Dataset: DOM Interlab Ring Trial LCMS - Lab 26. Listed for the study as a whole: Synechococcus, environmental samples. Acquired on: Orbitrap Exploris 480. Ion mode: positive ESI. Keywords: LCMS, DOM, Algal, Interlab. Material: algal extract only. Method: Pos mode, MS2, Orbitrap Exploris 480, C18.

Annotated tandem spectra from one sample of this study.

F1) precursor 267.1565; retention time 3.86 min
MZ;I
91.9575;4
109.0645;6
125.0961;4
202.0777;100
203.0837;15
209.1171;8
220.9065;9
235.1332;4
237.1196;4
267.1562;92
Unknown.

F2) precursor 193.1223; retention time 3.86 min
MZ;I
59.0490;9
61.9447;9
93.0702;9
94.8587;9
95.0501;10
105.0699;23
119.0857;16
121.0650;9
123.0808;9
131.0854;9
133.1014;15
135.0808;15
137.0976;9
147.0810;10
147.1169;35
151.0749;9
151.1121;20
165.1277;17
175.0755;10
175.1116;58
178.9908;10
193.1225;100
The ion is C12H17O2+.
Peak formulas, by exact mass: m/z 59.0490 C3H7O+; m/z 93.0702 C7H9+; m/z 95.0501 C6H7O+ (loss of C6H10O); m/z 105.0699 C8H9+ (loss of C4H8O2); m/z 119.0857 C9H11+ (loss of C3H6O2); m/z 121.0650 C8H9O+ (loss of C4H8O); m/z 123.0808 C8H11O+ (loss of C4H6O); m/z 131.0854 C10H11+ (loss of C2H6O2); m/z 133.1014 C10H13+ (loss of C2H4O2); m/z 135.0808 C9H11O+ (loss of C3H6O); m/z 147.0810 C10H11O+ (loss of C2H6O); m/z 147.1169 C11H15+ (loss of CH2O2); m/z 151.0749 C9H11O2+ (loss of C3H6); m/z 151.1121 C10H15O+ (loss of C2H2O); m/z 165.1277 C11H17O+ (loss of CO); m/z 175.1116 C12H15O+ (loss of H2O); m/z 193.1225 C12H17O2+ precursor

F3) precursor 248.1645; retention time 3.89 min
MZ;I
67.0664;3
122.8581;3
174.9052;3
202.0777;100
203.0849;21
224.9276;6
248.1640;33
Unknown.

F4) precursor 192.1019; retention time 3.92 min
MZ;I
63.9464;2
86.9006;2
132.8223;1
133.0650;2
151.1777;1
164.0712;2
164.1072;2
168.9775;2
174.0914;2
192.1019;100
The ion is C11H14NO2+.
Peak formulas, by exact mass: m/z 133.0650 C9H9O+ (loss of C2H5NO); m/z 164.0712 C9H10NO2+ (loss of C2H4); m/z 164.1072 C10H14NO+ (loss of CO); m/z 174.0914 C11H12NO+ (loss of H2O); m/z 192.1019 C11H14NO2+ precursor

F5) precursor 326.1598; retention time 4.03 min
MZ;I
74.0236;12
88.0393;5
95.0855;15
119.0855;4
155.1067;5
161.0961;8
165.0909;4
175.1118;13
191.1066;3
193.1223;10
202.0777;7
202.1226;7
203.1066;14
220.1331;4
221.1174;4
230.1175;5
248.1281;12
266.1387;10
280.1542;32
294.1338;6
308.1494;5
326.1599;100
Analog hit: 3-Pyrrolidineacetic acid, 2-carboxy-4-[(1Z,3E,5R)-5-carboxy-1-methyl-1,3-hexadien-1-yl]-, (2S,3S,4S)- | CC(=CC=CC(C)C(=O)O)C1CNC(C(=O)O)C1CC(=O)O | [M+H]+ | delta +14.0157 | +CH2. So [M+H]+ of C16H23NO6. Suggests one more CH2 (methylated form or homolog). The formula is firmer than the structure.
Peak formulas, by exact mass: m/z 88.0393 C3H6NO2+; m/z 95.0855 C7H11+; m/z 119.0855 C9H11+; m/z 155.1067 C9H15O2+; m/z 161.0961 C11H13O+; m/z 165.0909 C10H13O2+; m/z 175.1118 C12H15O+; m/z 191.1066 C12H15O2+; m/z 193.1223 C12H17O2+; m/z 202.1226 C13H16NO+; m/z 203.1066 C13H15O2+; m/z 220.1331 C13H18NO2+; m/z 221.1174 C13H17O3+; m/z 230.1175 C14H16NO2+ (loss of C2H8O4); m/z 248.1281 C14H18NO3+ (loss of C2H6O3); m/z 266.1387 C14H20NO4+ (loss of C2H4O2); m/z 280.1542 C15H22NO4+ (loss of CH2O2); m/z 294.1338 C15H20NO5+ (loss of CH4O); m/z 308.1494 C16H22NO5+ (loss of H2O); m/z 326.1599 C16H24NO6+ precursor

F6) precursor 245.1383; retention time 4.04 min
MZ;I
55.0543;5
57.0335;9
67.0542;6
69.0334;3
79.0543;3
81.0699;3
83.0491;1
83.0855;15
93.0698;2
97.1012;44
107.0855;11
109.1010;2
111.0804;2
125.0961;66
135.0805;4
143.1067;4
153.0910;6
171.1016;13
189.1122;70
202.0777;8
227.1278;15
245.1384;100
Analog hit: Diethyl 2-methyl-3-oxosuccinate | CCOC(=O)C(=O)C(C)C(=O)OCC | [M+H]+ | delta +42.0470 | +C3H6. Likely C12H20O5, observed as [M+H]+. The link is tentative.
Peak formulas, by exact mass: m/z 55.0543 C4H7+; m/z 57.0335 C3H5O+; m/z 67.0542 C5H7+; m/z 69.0334 C4H5O+; m/z 79.0543 C6H7+; m/z 81.0699 C6H9+; m/z 83.0855 C6H11+; m/z 93.0698 C7H9+; m/z 97.1012 C7H13+; m/z 107.0855 C8H11+; m/z 109.1010 C8H13+; m/z 111.0804 C7H11O+; m/z 125.0961 C8H13O+; m/z 135.0805 C9H11O+; m/z 153.0910 C9H13O2+ (loss of C3H8O3); m/z 171.1016 C9H15O3+ (loss of C3H6O2); m/z 189.1122 C9H17O4+ (loss of C3H4O); m/z 245.1384 C12H21O5+ precursor

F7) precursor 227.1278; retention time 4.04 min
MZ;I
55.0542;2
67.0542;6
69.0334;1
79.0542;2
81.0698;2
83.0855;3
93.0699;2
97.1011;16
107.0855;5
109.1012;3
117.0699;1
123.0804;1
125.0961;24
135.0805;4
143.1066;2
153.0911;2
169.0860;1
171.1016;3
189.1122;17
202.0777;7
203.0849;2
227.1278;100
The ion is C12H19O4+.
Peak formulas, by exact mass: m/z 55.0542 C4H7+; m/z 67.0542 C5H7+; m/z 69.0334 C4H5O+; m/z 79.0542 C6H7+; m/z 81.0698 C6H9+; m/z 83.0855 C6H11+; m/z 93.0699 C7H9+; m/z 97.1011 C7H13+; m/z 107.0855 C8H11+; m/z 109.1012 C8H13+; m/z 123.0804 C8H11O+; m/z 125.0961 C8H13O+; m/z 135.0805 C9H11O+ (loss of C3H8O3); m/z 143.1066 C8H15O2+ (loss of C4H4O2); m/z 153.0911 C9H13O2+ (loss of C3H6O2); m/z 171.1016 C9H15O3+ (loss of C3H4O); m/z 189.1122 C9H17O4+ (loss of C3H2); m/z 227.1278 C12H19O4+ precursor

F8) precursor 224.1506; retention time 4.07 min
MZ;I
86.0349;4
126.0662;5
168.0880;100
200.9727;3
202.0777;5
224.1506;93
C10H18N5O+; most likely C10H17N5O as [M+H]+. No structure assigned. Likely class: Triazines.
Candidates for C10H17N5O [M+H]+, with the chance of each: CC(C)(C)Nc1nc(NC2CC2)nc(=O)[nH]1 (0.49); C=CCOc1nc(N)nc(NC(C)(C)C)n1 (in silico) (0.04); not listed (0.47)
Peak formulas, by exact mass: m/z 126.0662 C5H8N3O+ (loss of C5H10N2); m/z 168.0880 C6H10N5O+ (loss of C4H8); m/z 224.1506 C10H18N5O+ precursor

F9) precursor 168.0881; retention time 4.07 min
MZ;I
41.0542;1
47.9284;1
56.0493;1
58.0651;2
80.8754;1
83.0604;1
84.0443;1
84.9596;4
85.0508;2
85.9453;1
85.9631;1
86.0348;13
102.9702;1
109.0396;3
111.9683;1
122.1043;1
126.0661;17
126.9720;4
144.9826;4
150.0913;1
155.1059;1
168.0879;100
C6H10N5O+; most likely C6H9N5O as [M+H]+. No structure assigned.
Candidates for C6H9N5O [M+H]+, with the chance of each: n-cyclopropylammeline, Nc1nc(O)nc(NC2CC2)n1 (0.24); 6-amino-4-(prop-2-enylamino)-1H-1,3,5-triazin-2-one, C=CCNc1nc(N)[nH]c(=O)n1 (0.06); not listed (0.70)
Peak formulas, by exact mass: m/z 56.0493 C3H6N+; m/z 58.0651 C3H8N+; m/z 83.0604 C4H7N2+ (loss of C2H3N3O); m/z 84.0443 C4H6NO+ (loss of C2H4N4); m/z 109.0396 C5H5N2O+ (loss of CH5N3); m/z 126.0661 C5H8N3O+ (loss of CH2N2); m/z 168.0879 C6H10N5O+ precursor

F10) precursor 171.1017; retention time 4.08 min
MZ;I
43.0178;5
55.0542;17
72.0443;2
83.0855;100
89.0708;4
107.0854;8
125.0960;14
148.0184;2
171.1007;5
The ion is C9H15O3+.
Peak formulas, by exact mass: m/z 43.0178 C2H3O+; m/z 55.0542 C4H7+; m/z 83.0855 C6H11+ (loss of C3H4O3); m/z 107.0854 C8H11+ (loss of CH2O2 + H2O); m/z 125.0960 C8H13O+ (loss of CH2O2); m/z 171.1007 C9H15O3+ precursor

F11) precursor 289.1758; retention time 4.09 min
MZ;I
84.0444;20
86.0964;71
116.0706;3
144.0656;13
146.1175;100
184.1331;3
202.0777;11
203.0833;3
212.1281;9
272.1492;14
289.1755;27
C13H25N2O5+; most likely C13H24N2O5 as [M+H]+. No structure assigned. Likely class: Carboxylic acids and derivatives.
Candidates for C13H24N2O5 [M+H]+, with the chance of each: COC(=O)C(N)CCC(=O)NC(CC(C)C)C(=O)OC (in silico) (0.13); not listed (0.87)
Peak formulas, by exact mass: m/z 84.0444 C4H6NO+; m/z 86.0964 C5H12N+; m/z 144.0656 C6H10NO3+; m/z 146.1175 C7H16NO2+; m/z 212.1281 C11H18NO3+ (loss of C2H7NO2); m/z 272.1492 C13H22NO5+ (loss of NH3); m/z 289.1755 C13H25N2O5+ precursor

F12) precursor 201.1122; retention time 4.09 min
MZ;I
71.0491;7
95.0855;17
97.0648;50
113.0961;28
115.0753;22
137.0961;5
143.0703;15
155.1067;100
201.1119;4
C10H17O4+; most likely C10H16O4 as [M+H]+. No structure assigned.
Peak formulas, by exact mass: m/z 71.0491 C4H7O+; m/z 95.0855 C7H11+; m/z 97.0648 C6H9O+; m/z 113.0961 C7H13O+ (loss of C3H4O3); m/z 115.0753 C6H11O2+ (loss of C4H6O2); m/z 137.0961 C9H13O+ (loss of CH2O2 + H2O); m/z 143.0703 C7H11O3+ (loss of C3H6O); m/z 155.1067 C9H15O2+ (loss of CH2O2); m/z 201.1119 C10H17O4+ precursor

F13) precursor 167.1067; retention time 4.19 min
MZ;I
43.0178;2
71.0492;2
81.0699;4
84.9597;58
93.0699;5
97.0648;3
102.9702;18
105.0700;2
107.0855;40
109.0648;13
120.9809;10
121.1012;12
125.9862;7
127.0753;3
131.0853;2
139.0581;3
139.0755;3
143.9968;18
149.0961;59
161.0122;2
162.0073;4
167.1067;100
The ion is C10H15O2+.
Peak formulas, by exact mass: m/z 81.0699 C6H9+ (loss of C4H6O2); m/z 93.0699 C7H9+ (loss of C3H6O2); m/z 97.0648 C6H9O+ (loss of C4H6O); m/z 107.0855 C8H11+ (loss of C2H4O2); m/z 109.0648 C7H9O+ (loss of C3H6O); m/z 121.1012 C9H13+ (loss of CH2O2); m/z 127.0753 C7H11O2+ (loss of C3H4); m/z 139.0755 C8H11O2+ (loss of C2H4); m/z 149.0961 C10H13O+ (loss of H2O); m/z 167.1067 C10H15O2+ precursor

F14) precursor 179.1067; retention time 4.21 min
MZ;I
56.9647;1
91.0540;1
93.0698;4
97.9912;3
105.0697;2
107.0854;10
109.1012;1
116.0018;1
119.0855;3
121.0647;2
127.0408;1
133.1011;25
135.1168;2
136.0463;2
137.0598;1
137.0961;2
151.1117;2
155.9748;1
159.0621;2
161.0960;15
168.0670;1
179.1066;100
The ion is C11H15O2+.
Peak formulas, by exact mass: m/z 91.0540 C7H7+ (loss of C4H8O2); m/z 93.0698 C7H9+ (loss of C4H6O2); m/z 105.0697 C8H9+ (loss of C3H6O2); m/z 107.0854 C8H11+ (loss of C3H4O2); m/z 109.1012 C8H13+ (loss of C3H2O2); m/z 119.0855 C9H11+ (loss of C2H4O2); m/z 121.0647 C8H9O+ (loss of C3H6O); m/z 133.1011 C10H13+ (loss of CH2O2); m/z 135.1168 C10H15+ (loss of CO2); m/z 137.0598 C8H9O2+ (loss of C3H6); m/z 137.0961 C9H13O+ (loss of C2H2O); m/z 151.1117 C10H15O+ (loss of CO); m/z 161.0960 C11H13O+ (loss of H2O); m/z 179.1066 C11H15O2+ precursor

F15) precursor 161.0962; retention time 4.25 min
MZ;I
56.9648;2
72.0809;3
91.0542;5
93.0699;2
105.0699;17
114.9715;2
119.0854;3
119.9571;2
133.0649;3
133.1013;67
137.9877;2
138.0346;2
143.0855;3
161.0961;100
The ion is C11H13O+. May be an in-source fragment.
Peak formulas, by exact mass: m/z 91.0542 C7H7+ (loss of C4H6O); m/z 105.0699 C8H9+ (loss of C3H4O); m/z 119.0854 C9H11+ (loss of C2H2O); m/z 133.0649 C9H9O+ (loss of C2H4); m/z 133.1013 C10H13+ (loss of CO); m/z 143.0855 C11H11+ (loss of H2O); m/z 161.0961 C11H13O+ precursor

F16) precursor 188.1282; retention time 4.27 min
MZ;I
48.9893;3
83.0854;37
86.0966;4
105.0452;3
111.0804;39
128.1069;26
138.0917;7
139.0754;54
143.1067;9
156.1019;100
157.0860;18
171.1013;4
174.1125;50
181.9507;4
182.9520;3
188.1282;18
C9H18NO3+; most likely C9H17NO3 as [M+H]+. No structure assigned. Likely class: Fatty Acyls.
Candidates for C9H17NO3 [M+H]+, with the chance of each: methyl 8-amino-8-oxooctanoate, COC(=O)CCCCCCC(N)=O (0.35); 9-amino-9-oxononanoic acid, NC(=O)CCCCCCCC(=O)O (0.04); not listed (0.61)
Peak formulas, by exact mass: m/z 83.0854 C6H11+; m/z 86.0966 C5H12N+; m/z 111.0804 C7H11O+ (loss of C2H7NO2); m/z 128.1069 C7H14NO+ (loss of C2H4O2); m/z 138.0917 C8H12NO+ (loss of CH6O2); m/z 139.0754 C8H11O2+ (loss of CH7NO); m/z 143.1067 C8H15O2+ (loss of CH3NO); m/z 156.1019 C8H14NO2+ (loss of CH4O); m/z 157.0860 C8H13O3+ (loss of CH5N); m/z 174.1125 C8H16NO3+ (loss of CH2); m/z 188.1282 C9H18NO3+ precursor

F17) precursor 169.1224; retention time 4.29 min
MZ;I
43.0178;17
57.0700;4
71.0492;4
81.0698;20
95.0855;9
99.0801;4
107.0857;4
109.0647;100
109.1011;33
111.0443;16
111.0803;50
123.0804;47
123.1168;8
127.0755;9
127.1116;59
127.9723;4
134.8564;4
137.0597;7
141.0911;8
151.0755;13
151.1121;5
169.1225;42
The ion is C10H17O2+.
Peak formulas, by exact mass: m/z 43.0178 C2H3O+; m/z 71.0492 C4H7O+ (loss of C6H10O); m/z 81.0698 C6H9+ (loss of C4H8O2); m/z 95.0855 C7H11+ (loss of C3H6O2); m/z 109.0647 C7H9O+ (loss of C3H8O); m/z 109.1011 C8H13+ (loss of C2H4O2); m/z 111.0443 C6H7O2+ (loss of C4H10); m/z 111.0803 C7H11O+ (loss of C3H6O); m/z 123.0804 C8H11O+ (loss of C2H6O); m/z 123.1168 C9H15+ (loss of CH2O2); m/z 127.0755 C7H11O2+ (loss of C3H6); m/z 127.1116 C8H15O+ (loss of C2H2O); m/z 141.0911 C8H13O2+ (loss of C2H4); m/z 151.1121 C10H15O+ (loss of H2O); m/z 169.1225 C10H17O2+ precursor

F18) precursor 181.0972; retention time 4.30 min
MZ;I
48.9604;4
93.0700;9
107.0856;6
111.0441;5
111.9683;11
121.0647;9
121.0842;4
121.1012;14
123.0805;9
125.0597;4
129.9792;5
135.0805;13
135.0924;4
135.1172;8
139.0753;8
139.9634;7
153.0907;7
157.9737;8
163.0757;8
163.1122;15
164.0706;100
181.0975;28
The ion is C9H13N2O2+.
Peak formulas, by exact mass: m/z 93.0700 C7H9+ (loss of C2H4N2O2); m/z 107.0856 C8H11+ (loss of CH2N2O2); m/z 111.0441 C6H7O2+ (loss of C3H6N2); m/z 121.0647 C8H9O+ (loss of CH4N2O); m/z 123.0805 C8H11O+ (loss of CH2N2O); m/z 135.0924 C8H11N2+ (loss of CH2O2); m/z 139.0753 C8H11O2+ (loss of CH2N2); m/z 164.0706 C9H10NO2+ (loss of NH3); m/z 181.0975 C9H13N2O2+ precursor

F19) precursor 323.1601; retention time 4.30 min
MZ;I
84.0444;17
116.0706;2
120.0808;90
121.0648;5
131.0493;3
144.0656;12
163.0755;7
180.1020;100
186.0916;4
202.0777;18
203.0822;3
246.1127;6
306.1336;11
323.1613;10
The ion is C16H23N2O5+. Likely class: Carboxylic acids and derivatives.
Peak formulas, by exact mass: m/z 84.0444 C4H6NO+; m/z 120.0808 C8H10N+; m/z 121.0648 C8H9O+; m/z 144.0656 C6H10NO3+; m/z 163.0755 C10H11O2+; m/z 180.1020 C10H14NO2+; m/z 246.1127 C14H16NO3+ (loss of C2H7NO2); m/z 306.1336 C16H20NO5+ (loss of NH3); m/z 323.1613 C16H23N2O5+ precursor

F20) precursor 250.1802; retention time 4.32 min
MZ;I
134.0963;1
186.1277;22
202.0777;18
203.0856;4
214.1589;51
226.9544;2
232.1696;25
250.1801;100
C15H24NO2+; most likely C15H23NO2 as [M+H]+. No structure assigned.
Peak formulas, by exact mass: m/z 186.1277 C13H16N+ (loss of C2H8O2); m/z 214.1589 C15H20N+ (loss of 2 H2O); m/z 232.1696 C15H22NO+ (loss of H2O); m/z 250.1801 C15H24NO2+ precursor

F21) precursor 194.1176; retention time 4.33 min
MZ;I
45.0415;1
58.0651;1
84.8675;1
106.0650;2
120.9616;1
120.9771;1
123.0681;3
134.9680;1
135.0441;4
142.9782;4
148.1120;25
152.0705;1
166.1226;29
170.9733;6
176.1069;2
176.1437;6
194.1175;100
C11H16NO2+; most likely C11H15NO2 as [M+H]+. No structure assigned. Likely class: Pyridines and derivatives.
Peak formulas, by exact mass: m/z 106.0650 C7H8N+ (loss of C4H8O2); m/z 135.0441 C8H7O2+ (loss of C3H9N); m/z 148.1120 C10H14N+ (loss of CH2O2); m/z 166.1226 C10H16NO+ (loss of CO); m/z 176.1069 C11H14NO+ (loss of H2O); m/z 194.1175 C11H16NO2+ precursor

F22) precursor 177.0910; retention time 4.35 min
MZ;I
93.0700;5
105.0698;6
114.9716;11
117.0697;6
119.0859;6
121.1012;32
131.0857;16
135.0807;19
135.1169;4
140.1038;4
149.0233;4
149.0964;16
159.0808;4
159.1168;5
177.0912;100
The ion is C11H13O2+.
Peak formulas, by exact mass: m/z 93.0700 C7H9+ (loss of C4H4O2); m/z 105.0698 C8H9+ (loss of C3H4O2); m/z 117.0697 C9H9+ (loss of C2H4O2); m/z 119.0859 C9H11+ (loss of C2H2O2); m/z 121.1012 C9H13+ (loss of C2O2); m/z 131.0857 C10H11+ (loss of CH2O2); m/z 135.0807 C9H11O+ (loss of C2H2O); m/z 149.0964 C10H13O+ (loss of CO); m/z 159.0808 C11H11O+ (loss of H2O); m/z 177.0912 C11H13O2+ precursor

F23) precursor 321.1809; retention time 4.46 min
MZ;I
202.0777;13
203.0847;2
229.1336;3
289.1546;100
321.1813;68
C17H25N2O4+; most likely C17H24N2O4 as [M+H]+. No structure assigned.
Peak formulas, by exact mass: m/z 289.1546 C16H21N2O3+ (loss of CH4O); m/z 321.1813 C17H25N2O4+ precursor

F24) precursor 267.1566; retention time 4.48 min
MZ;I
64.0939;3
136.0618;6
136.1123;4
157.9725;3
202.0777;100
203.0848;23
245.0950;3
No confident match or formula.

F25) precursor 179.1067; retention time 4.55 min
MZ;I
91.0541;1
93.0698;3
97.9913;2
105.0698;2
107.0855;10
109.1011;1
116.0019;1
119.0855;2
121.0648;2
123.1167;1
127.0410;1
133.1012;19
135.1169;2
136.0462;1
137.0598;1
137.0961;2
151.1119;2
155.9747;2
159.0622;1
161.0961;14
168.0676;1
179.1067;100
The ion is C11H15O2+.
Peak formulas, by exact mass: m/z 91.0541 C7H7+ (loss of C4H8O2); m/z 93.0698 C7H9+ (loss of C4H6O2); m/z 105.0698 C8H9+ (loss of C3H6O2); m/z 107.0855 C8H11+ (loss of C3H4O2); m/z 109.1011 C8H13+ (loss of C3H2O2); m/z 119.0855 C9H11+ (loss of C2H4O2); m/z 121.0648 C8H9O+ (loss of C3H6O); m/z 123.1167 C9H15+ (loss of C2O2); m/z 133.1012 C10H13+ (loss of CH2O2); m/z 135.1169 C10H15+ (loss of CO2); m/z 137.0598 C8H9O2+ (loss of C3H6); m/z 137.0961 C9H13O+ (loss of C2H2O); m/z 151.1119 C10H15O+ (loss of CO); m/z 161.0961 C11H13O+ (loss of H2O); m/z 179.1067 C11H15O2+ precursor
